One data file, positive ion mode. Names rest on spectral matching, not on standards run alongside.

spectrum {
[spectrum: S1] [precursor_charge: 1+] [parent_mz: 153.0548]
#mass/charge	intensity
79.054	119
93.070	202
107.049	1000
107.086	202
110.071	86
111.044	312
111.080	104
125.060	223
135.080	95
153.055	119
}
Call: Composition C8H9O3+; not identified further. Confidence 1.00. Eluted at 517 s.

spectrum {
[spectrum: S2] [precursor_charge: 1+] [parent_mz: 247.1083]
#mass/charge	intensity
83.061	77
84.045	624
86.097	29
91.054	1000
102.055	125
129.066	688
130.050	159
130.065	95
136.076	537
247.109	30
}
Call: Composition C13H15N2O3+; not identified further. Confidence 0.92. Eluted at 521 s.
Ranked candidates: Phenylacetylglutamine, NC(=O)CCC(NC(=O)Cc1ccccc1)C(=O)O as [M+H-H2O]+ 30%; Antineoplaston A10, O=C1CCC(NC(=O)Cc2ccccc2)C(=O)N1 as [M+H]+ 22%; not listed 48%

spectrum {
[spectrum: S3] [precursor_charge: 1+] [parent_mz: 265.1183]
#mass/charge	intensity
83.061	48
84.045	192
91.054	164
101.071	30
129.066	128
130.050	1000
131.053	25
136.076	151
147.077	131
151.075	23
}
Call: [M+H]+, C13H16N2O4, NC(=O)CCC(NC(=O)Cc1ccccc1)C(=O)O, Phenylacetylglutamine [level 2]. Eluted at 526 s.

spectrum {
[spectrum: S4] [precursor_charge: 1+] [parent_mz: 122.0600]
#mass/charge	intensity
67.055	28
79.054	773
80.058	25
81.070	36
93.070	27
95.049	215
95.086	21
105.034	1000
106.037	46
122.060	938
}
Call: Composition C7H8NO+; not identified further. Likely class: Benzene and substituted derivatives. Confidence 1.00. Eluted at 523 s.

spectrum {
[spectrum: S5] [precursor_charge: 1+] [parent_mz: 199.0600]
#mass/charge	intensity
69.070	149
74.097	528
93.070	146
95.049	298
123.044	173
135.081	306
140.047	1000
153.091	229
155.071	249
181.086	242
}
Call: Likely formula C9H10O5 ([M+H]+, ion C9H11O5+). Confidence 0.99. Eluted at 517 s.
Ranked candidates for C9H10O5 [M+H]+: Syringic acid, COc1cc(C(=O)O)cc(OC)c1O 23%; 3-Hydroxy-4,5-dimethoxybenzoic acid, COc1cc(C(=O)O)cc(O)c1OC 16%; not listed 61%

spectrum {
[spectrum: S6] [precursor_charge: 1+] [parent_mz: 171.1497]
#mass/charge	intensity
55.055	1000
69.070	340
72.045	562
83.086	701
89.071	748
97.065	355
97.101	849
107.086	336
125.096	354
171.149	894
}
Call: Composition C9H19N2O+; not identified further. Confidence 0.99. Eluted at 527 s.

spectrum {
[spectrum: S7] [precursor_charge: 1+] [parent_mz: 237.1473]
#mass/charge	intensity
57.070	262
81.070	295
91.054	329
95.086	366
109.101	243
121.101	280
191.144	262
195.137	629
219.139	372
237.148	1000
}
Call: Composition C14H21O3+; not identified further. Confidence 1.00. Eluted at 517 s.

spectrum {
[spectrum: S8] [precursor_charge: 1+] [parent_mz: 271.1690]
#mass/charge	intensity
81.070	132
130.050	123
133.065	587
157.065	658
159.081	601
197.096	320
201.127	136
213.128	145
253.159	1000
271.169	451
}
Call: Putatively Estrone (C18H22O2, [M+H]+): CC12CCC3c4ccc(O)cc4CCC3C1CCC2=O. Eluted at 522 s.

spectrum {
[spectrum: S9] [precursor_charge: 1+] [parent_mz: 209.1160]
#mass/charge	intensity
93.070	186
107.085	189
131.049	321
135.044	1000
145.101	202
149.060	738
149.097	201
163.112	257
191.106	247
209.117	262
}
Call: Composition C12H17O3+; not identified further. Confidence 0.92. Eluted at 526 s.

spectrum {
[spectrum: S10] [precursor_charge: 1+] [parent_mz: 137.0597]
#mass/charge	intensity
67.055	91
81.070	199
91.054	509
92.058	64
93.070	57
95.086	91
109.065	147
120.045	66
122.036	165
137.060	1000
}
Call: Composition C8H9O2+; not identified further. May be an in-source fragment. Confidence 1.00. Eluted at 519 s.

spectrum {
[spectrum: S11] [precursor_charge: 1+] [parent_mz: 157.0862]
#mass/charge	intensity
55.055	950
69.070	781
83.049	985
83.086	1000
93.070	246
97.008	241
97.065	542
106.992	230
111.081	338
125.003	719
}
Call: Composition C8H13O3+; not identified further. Confidence 1.00. Eluted at 523 s.

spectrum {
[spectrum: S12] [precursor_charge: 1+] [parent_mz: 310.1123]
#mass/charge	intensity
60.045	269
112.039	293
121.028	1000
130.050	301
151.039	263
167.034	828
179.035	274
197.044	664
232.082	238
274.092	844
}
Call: [M+H]+ of N-acetylneuraminate (C11H19NO9); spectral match. CC(O)=NC1C(O)CC(O)(C(=O)O)OC1C(O)C(O)CO The spectrum does not separate it from Aceneuramic acid (CC(=O)NC(C(O)CC(=O)C(=O)O)C(O)C(O)C(O)CO). Eluted at 524 s.

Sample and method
Organism: Homo sapiens
Acquired on: Q Exactive
Extract: methanol
Clinical group: healthy
Method: C18 positive ESI, Q Exactive
Material: urine
Study: Amerindians UrbanizationGradient
